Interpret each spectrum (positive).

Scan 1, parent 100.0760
strong (>30%): 55.055 [C4H7+ loss of CH3NO] 57.071 [C4H9+ loss of HNCO] 83.050 [C5H7O+ loss of NH3] 100.076 [precursor]
medium (5-30%): 56.965 72.081 [C4H10N+ loss of CO] 85.029
weak (<5%): 53.039 56.050 56.058 57.034 58.074 60.045 79.018 82.066 83.013 84.053
Call: The ion is C5H10NO+. RT = 153 s

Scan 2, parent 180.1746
strong (>30%): 180.174 [precursor]
medium (5-30%): 55.055 [C4H7+] 56.965 67.055 [C5H7+] 69.070 [C5H9+] 79.055 [C6H7+] 81.070 [C6H9+ loss of C6H13N] 82.066 [C5H8N+ loss of C7H14] 83.049 83.086 [C6H11+ loss of C6H11N] 84.081 [C5H10N+ loss of C7H12] 91.055 [C7H7+ loss of C5H15N] 93.070 [C7H9+ loss of C5H13N] 95.049 95.086 [C7H11+ loss of C5H11N] 96.081 [C6H10N+ loss of C6H12] 97.065 97.101 [C7H13+ loss of C5H9N] 105.070 107.049 107.086 [C8H11+ loss of C4H11N] 109.101 [C8H13+ loss of C4H9N] 110.097 [C7H12N+ loss of C5H10] 119.086 121.101 [C9H13+ loss of C3H9N] 133.101 135.117 [C10H15+ loss of C2H7N] 163.148 [C12H19+ loss of NH3]
Call: The ion is C12H22N+. Possibly formed in the source. RT = 156 s

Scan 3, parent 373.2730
strong (>30%): 55.055 [C4H7+] 67.055 [C5H7+] 69.070 [C5H9+] 79.055 [C6H7+] 81.070 [C6H9+] 91.055 [C7H7+] 93.070 [C7H9+] 95.086 [C7H11+] 105.070 [C8H9+] 107.086 [C8H11+] 117.070 [C9H9+] 119.086 [C9H11+] 131.086 [C10H11+] 133.101 [C10H13+] 145.101 [C11H13+] 159.117 [C12H15+] 355.262 [C24H35O2+ loss of H2O] 373.269
medium (5-30%): 85.029 [C4H5O2+] 107.049 [C7H7O+] 109.065 [C7H9O+] 109.101 [C8H13+] 115.075 [C6H11O2+] 121.101 [C9H13+] 135.117 [C10H15+] 147.117 [C11H15+] 161.132 [C12H17+] 356.266
Call: The ion is C24H37O3+. RT = 160 s

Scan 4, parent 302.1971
strong (>30%): 81.070 [C6H9+] 85.029 [C4H5O2+] 86.097 [C5H12N+] 99.081 [C6H11O+] 302.195 [precursor]
medium (5-30%): 55.055 [C4H7+] 60.081 [C3H10N+] 69.070 [C5H9+] 70.066 [C4H8N+] 72.081 [C4H10N+] 79.055 [C6H7+] 82.073 84.045 [C4H6NO+] 84.081 [C5H10N+] 85.065 [C5H9O+] 95.086 [C7H11+] 110.071 113.060 [C6H9O2+] 116.071 [C5H10NO2+] 120.081 [C8H10N+] 129.102 132.081 [C9H10N+] 143.118 144.102 [C7H14NO2+] 148.004 159.091 243.122 [C12H19O5+ loss of C3H9N] 285.122
Call: Lipid: CAR 8:1;O (C15H27NO5, [M+H]+). RT = 136 s

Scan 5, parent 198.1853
strong (>30%): 55.055 [C4H7+] 55.935 57.071 [C4H9+] 67.055 [C5H7+] 69.070 [C5H9+] 70.066 [C4H8N+] 79.055 [C6H7+] 81.070 [C6H9+] 83.086 [C6H11+] 91.055 [C7H7+] 93.070 [C7H9+] 95.086 [C7H11+] 97.065 [C6H9O+] 97.101 [C7H13+] 100.076 [C5H10NO+ loss of C7H14] 107.086 [C8H11+ loss of C4H13NO] 128.951 135.117 [C10H15+ loss of C2H9NO] 163.148 [C12H19+ loss of H2O + NH3] 181.159 [C12H21O+ loss of NH3] 198.185 [precursor]
medium (5-30%): 71.050 [C4H7O+] 83.050 [C5H7O+] 85.065 [C5H9O+] 109.101 [C8H13+ loss of C4H11NO] 111.081 [C7H11O+ loss of C5H13N] 121.101 [C9H13+ loss of C3H11NO] 146.961
Call: The ion is C12H24NO+. RT = 155 s

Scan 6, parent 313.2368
strong (>30%): 67.055 [C5H7+] 71.086 [C5H11+] 141.127 277.216 [C18H29O2+ loss of 2 H2O] 295.226 [C18H31O3+ loss of H2O]
medium (5-30%): 55.055 [C4H7+] 69.070 [C5H9+] 71.050 [C4H7O+] 79.055 [C6H7+] 81.070 [C6H9+] 83.050 [C5H7O+] 83.086 [C6H11+] 91.055 [C7H7+] 93.070 [C7H9+] 95.086 [C7H11+] 97.101 [C7H13+] 99.081 [C6H11O+] 107.086 [C8H11+] 109.101 [C8H13+] 121.101 [C9H13+] 127.112 [C8H15O+] 135.117 [C10H15+] 151.112 [C10H15O+] 161.132 [C12H17+] 163.111 [C11H15O+] 169.122 [C10H17O2+] 278.219 296.229
Call: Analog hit: FA 18:2;O | [M+H]+ | delta +15.9949 | +O. So [M+H]+ of C18H32O4. The link is tentative. RT = 162 s

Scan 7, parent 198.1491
strong (>30%): 69.070 [C5H9+] 81.070 [C6H9+] 93.070 [C7H9+] 107.086 [C8H11+ loss of C3H9NO2] 135.117 [C10H15+ loss of CH5NO2] 152.143 [C10H18N+ loss of CH2O2] 198.149 [precursor]
medium (5-30%): 55.055 [C4H7+] 57.071 [C4H9+] 67.055 [C5H7+] 72.081 [C4H10N+] 79.055 [C6H7+] 83.050 [C5H7O+] 83.086 [C6H11+] 86.060 [C4H8NO+] 91.055 [C7H7+] 95.086 [C7H11+] 97.065 [C6H9O+] 100.076 [C5H10NO+ loss of C6H10O] 109.101 [C8H13+ loss of C3H7NO2] 111.081 [C7H11O+ loss of C4H9NO] 111.117 [C8H15+ loss of C3H5NO2] 114.091 [C6H12NO+ loss of C5H8O] 121.101 [C9H13+ loss of C2H7NO2] 128.951 153.127 [C10H17O+ loss of CH3NO] 170.154 [C10H20NO+ loss of CO] 180.138 [C11H18NO+ loss of H2O]
Call: The ion is C11H20NO2+. RT = 148 s

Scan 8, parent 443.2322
strong (>30%): 399.169 [C25H23N2O3+ loss of C3H8] 443.232 [precursor]
medium (5-30%): 85.029 [C4H5O2+] 400.173
weak (<5%): 55.055 60.081 67.055 69.070 81.071 [C6H9+] 91.055 93.070 95.086 184.073 355.106 371.140 385.166 401.176 413.185 [C26H25N2O3+ loss of C2H6] 414.190 441.340
Call: The ion is C28H31N2O3+. Likely class: Benzopyrans. RT = 165 s

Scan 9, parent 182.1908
strong (>30%): 182.190 [precursor]
medium (5-30%): 55.055 [C4H7+] 83.086 [C6H11+ loss of C6H13N] 100.112 [C6H14N+ loss of C6H10] 113.964
weak (<5%): 55.019 56.943 56.965 67.055 [C5H7+] 69.034 72.081 [C4H10N+] 72.938 79.055 [C6H7+] 81.070 [C6H9+] 91.055 93.070 [C7H9+ loss of C5H15N] 95.086 [C7H11+ loss of C5H13N] 107.049 125.060 131.974 135.044 136.076 141.959 153.054 154.086 159.969 163.038 164.070
Call: The ion is C12H24N+. RT = 142 s

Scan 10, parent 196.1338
strong (>30%): 109.065 [C7H9O+ loss of C4H9NO] 137.096 [C9H13O+ loss of C2H5NO] 154.122 [C9H16NO+ loss of C2H2O]
medium (5-30%): 60.045 [C2H6NO+] 67.055 [C5H7+] 69.070 [C5H9+] 81.034 [C5H5O+] 81.070 [C6H9+] 91.055 [C7H7+] 93.070 [C7H9+] 95.086 [C7H11+] 109.101 [C8H13+ loss of C3H5NO2] 109.959 119.085 [C9H11+ loss of C2H7NO2] 136.112 [C9H14N+ loss of C2H4O2] 155.126 196.133 [precursor]
weak (<5%): 55.055 70.066 79.055 [C6H7+] 89.060 95.050 107.086 [C8H11+ loss of C3H7NO2] 110.068 133.101 138.100 153.948 177.054
Call: The ion is C11H18NO2+. RT = 144 s

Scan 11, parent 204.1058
strong (>30%): 58.996 [C2H3S+] 60.045 [C2H6NO+] 81.070 [C6H9+] 86.097 [C5H12N+] 100.112 [C6H14N+] 158.100 [C8H16NS+ loss of CH2O2] 187.079 [C9H15O2S+ loss of NH3] 204.105 [precursor]
medium (5-30%): 55.055 [C4H7+] 61.011 [C2H5S+] 73.011 [C3H5S+] 76.022 [C2H6NS+] 79.055 [C6H7+] 83.086 [C6H11+] 85.029 [C4H5O2+] 86.990 [C3H3OS+] 105.001 [C3H5O2S+ loss of C6H13N] 108.045 [C6H6NO+ loss of C3H12OS] 112.112 [C7H14N+ loss of C2H4O2S] 115.058 [C6H11S+ loss of C3H7NO2] 116.053 [C5H10NS+ loss of C4H8O2] 118.065 [C8H8N+ loss of CH10O2S] 130.065 146.060 158.117 [C8H16NO2+ loss of CH2S] 160.075 188.068 189.003
Call: Likely formula C9H17NO2S ([M+H]+, ion C9H18NO2S+). Likely class: Carboxylic acids and derivatives. RT = 142 s.
Chance of each structure for C9H17NO2S [M+H]+: 0.27 2-pentyl-1,3-thiazolidine-4-carboxylic acid, CCCCCC1NC(C(=O)O)CS1; 0.12 2-pentan-2-yl-1,3-thiazolidine-4-carboxylic acid, CCCC(C)C1NC(C(=O)O)CS1; 0.04 CC(C)CCC1NC(C(=O)O)CS1 (in silico); 0.03 CCC(C)CC1NC(C(=O)O)CS1 (in silico); 0.54 none of these

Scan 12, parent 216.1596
strong (>30%): 198.149 [C11H20NO2+ loss of H2O]
medium (5-30%): 55.055 [C4H7+] 67.055 [C5H7+] 69.070 [C5H9+] 72.081 [C4H10N+] 79.055 [C6H7+] 81.070 [C6H9+] 83.086 [C6H11+] 84.045 [C4H6NO+] 93.070 [C7H9+] 95.086 [C7H11+] 97.065 [C6H9O+] 100.076 [C5H10NO+] 107.086 [C8H11+] 135.117 [C10H15+ loss of CH7NO3] 152.143 [C10H18N+ loss of CH2O2 + H2O] 153.127 [C10H17O+ loss of CH5NO2] 170.081 170.154 [C10H20NO+ loss of CH2O2] 180.138 [C11H18NO+ loss of 2 H2O] 199.152
weak (<5%): 57.071 [C4H9+] 81.034 83.050 [C5H7O+] 91.055 [C7H7+] 109.101 [C8H13+] 111.117 200.128 [C10H18NO3+ loss of CH4]
Call: The ion is C11H22NO3+. RT = 149 s

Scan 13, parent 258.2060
strong (>30%): 81.070 [C6H9+] 95.086 [C7H11+] 240.196 [C14H26NO2+ loss of H2O]
medium (5-30%): 55.055 [C4H7+] 57.071 [C4H9+] 67.055 [C5H7+] 69.071 [C5H9+] 71.086 [C5H11+] 79.055 [C6H7+] 83.086 [C6H11+] 86.097 [C5H12N+] 91.054 [C7H7+] 93.070 [C7H9+] 97.102 [C7H13+] 104.107 [C5H14NO+] 105.070 [C8H9+] 107.086 [C8H11+] 109.101 [C8H13+] 117.070 [C9H9+] 119.086 [C9H11+] 121.065 [C8H9O+] 121.101 [C9H13+] 129.070 [C10H9+] 131.086 [C10H11+] 145.101 [C11H13+] 194.191 [C13H24N+ loss of CH2O2 + H2O] 241.199 256.263
Call: Likely formula C14H27NO3 ([M+H]+, ion C14H28NO3+). RT = 160 s.
Chance of each structure for C14H27NO3 [M+H]+: 0.16 14-amino-14-oxotetradecanoic acid, NC(=O)CCCCCCCCCCCCC(=O)O (in silico); 0.84 none of these

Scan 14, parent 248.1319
strong (>30%): 122.027 [C3H8NO2S+] 127.112 [C8H15O+] 159.084 [C8H15OS+ loss of C3H7NO2]
medium (5-30%): 55.055 [C4H7+] 57.034 [C3H5O+] 67.055 [C5H7+] 69.070 [C5H9+] 71.086 [C5H11+] 76.022 [C2H6NS+] 81.070 [C6H9+] 89.006 [C3H5OS+] 97.102 [C7H13+] 105.001 [C3H5O2S+] 109.101 [C8H13+] 160.087 248.130 [precursor]
weak (<5%): 57.071 58.996 [C2H3S+] 61.011 79.055 [C6H7+] 83.086 [C6H11+] 86.990 91.055 107.086 124.087 128.115 161.080 161.100
Call: Likely formula C11H21NO3S ([M+H]+, ion C11H22NO3S+). RT = 143 s.
Chance of each structure for C11H21NO3S [M+H]+: 0.16 CCCCCC(=O)CCSCC(N)C(=O)O (in silico); 0.84 none of these

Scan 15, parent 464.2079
strong (>30%): 70.066 76.022 [C2H6NS+] 84.045 [C4H6NO+] 139.112 [C9H15O+] 162.022 [C5H8NO3S+] 179.048 [C5H11N2O3S+] 308.090 [C10H18N3O6S+]
medium (5-30%): 55.055 58.996 69.070 72.081 79.055 83.050 [C5H7O+] 84.081 [C5H10N+] 86.097 [C5H12N+] 93.070 110.072 116.017 [C4H6NOS+] 129.102 130.050 [C5H8NO3+] 140.115 142.032 144.011 177.033 196.115 [C11H18NS+] 233.059 299.142 309.094
Call: C19H33N3O8S, [M+H]+: 4-hydroxynonenal glutathione or an isomer (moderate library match). CCCCCC(O)C(CC=O)SCC(NC(=O)CCC(N)C(=O)O)C(=O)NCC(=O)O. Compound class: Organic acids and derivatives > Carboxylic acids and derivatives. RT = 139 s

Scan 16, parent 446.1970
strong (>30%): 76.022 [C2H6NS+] 84.045 [C4H6NO+] 139.112 [C9H15O+] 162.022 [C5H8NO3S+] 179.048 [C5H11N2O3S+] 308.090 [C10H18N3O6S+]
medium (5-30%): 55.055 58.996 [C2H3S+] 67.055 [C5H7+] 69.070 [C5H9+] 70.066 72.081 79.055 [C6H7+] 83.050 [C5H7O+] 84.081 86.097 93.070 110.071 116.017 [C4H6NOS+] 120.081 129.102 130.050 [C5H8NO3+] 140.115 142.032 [C6H8NOS+] 144.011 [C5H6NO2S+] 233.059 309.093
weak (<5%): 56.050
Call: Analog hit: a known compound | CC(C)=CCCC(C)=CCNC(CCC(=O)NC(CS)C(=O)NCC(=O)O)C(=O)O | [M+H]+ | delta +1.9793 | +O -CH2. Ion C19H32N3O7S+, neutral C19H31N3O7S. The link is tentative. RT = 139 s

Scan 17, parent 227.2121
strong (>30%): 210.185 [C13H24NO+ loss of NH3]
medium (5-30%): 55.055 [C4H7+] 56.050 [C3H6N+] 67.055 [C5H7+] 69.070 [C5H9+] 81.070 [C6H9+] 83.086 [C6H11+] 95.086 [C7H11+] 109.101 [C8H13+] 211.188 227.211 [precursor]
weak (<5%): 79.055 91.055 93.070 [C7H9+] 97.065 97.101 105.070 107.086 112.022 119.086 121.101
Call: The ion is C13H27N2O+. RT = 148 s

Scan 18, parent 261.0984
strong (>30%): 91.055 [C7H7+ benzyl/tropylium]
medium (5-30%): 92.058 107.049 [C7H7O+] 118.065 [C8H8N+] 148.076 [C9H10NO+ from *CC(=O)NCc1ccccc1] 170.081 216.069 261.098 [precursor]
weak (<5%): 54.035 [C3H4N+] 69.045 [C3H5N2+] 79.055 [C6H7+ from *c1ccccc1] 81.070 84.045 95.049 [C6H7O+] 95.086 106.065 [C7H8N+ from *NCc1ccccc1] 119.073 147.068 [C7H7N4+] 202.053 215.105
Call: Level 2: Benznidazole | C12H12N4O3 | [M+H]+ | O=C(Cn1ccnc1[N+](=O)[O-])NCc1ccccc1. Compound class: Allyl-type 1,3-dipolar organic compounds. RT = 148 s

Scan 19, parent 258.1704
strong (>30%): 67.055 [C5H7+] 81.070 [C6H9+] 85.029 [C4H5O2+] 86.097 [C5H12N+] 95.086 [C7H11+] 104.107 [C5H14NO+] 132.011 196.169 [C12H22NO+ loss of CH2O3] 240.159 241.142 256.263
medium (5-30%): 55.018 [C3H3O+] 55.055 [C4H7+] 69.070 [C5H9+] 79.055 [C6H7+] 83.050 [C5H7O+] 83.086 [C6H11+] 86.006 91.055 [C7H7+] 93.070 [C7H9+] 97.065 [C6H9O+] 107.086 [C8H11+] 109.101 [C8H13+] 111.044 [C6H7O2+] 125.000 167.143 [C11H19O+ loss of C2H5NO3] 213.195 223.132 [C13H19O3+ loss of H2O + NH3]
Call: Tentative composition C13H24NO4+. RT = 147 s

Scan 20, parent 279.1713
strong (>30%): 86.097 [C5H12N+] 120.081 [C8H10N+]
medium (5-30%): 69.070 [C5H9+] 70.066 [C4H8N+] 87.100 149.023 [C8H5O3+] 166.086 [C9H12NO2+] 279.169 [precursor]
weak (<5%): 67.055 72.081 [C4H10N+] 79.055 81.070 [C6H9+] 84.081 [C5H10N+] 88.022 91.055 93.070 [C7H9+] 95.086 [C7H11+] 103.054 109.101 121.084 126.022 139.112 209.165
Call: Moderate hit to H-Leu-Phe-OH, CC(C)CC(N)C(=O)NC(Cc1ccccc1)C(=O)O; C15H22N2O3 as [M+H]+. The formula is firmer than the structure. RT = 138 s

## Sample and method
Source: Mus musculus
Acquired on: Q Exactive Plus
Study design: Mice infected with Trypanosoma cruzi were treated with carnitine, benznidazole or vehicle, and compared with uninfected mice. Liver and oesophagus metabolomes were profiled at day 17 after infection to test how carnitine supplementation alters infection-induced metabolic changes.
Health: acute Chagas disease
Strain: C3H/HeJ
Method: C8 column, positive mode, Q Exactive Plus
Material: oesophagus
Treatment: infected, vehicle (water)
Time: 17 days after infection
Data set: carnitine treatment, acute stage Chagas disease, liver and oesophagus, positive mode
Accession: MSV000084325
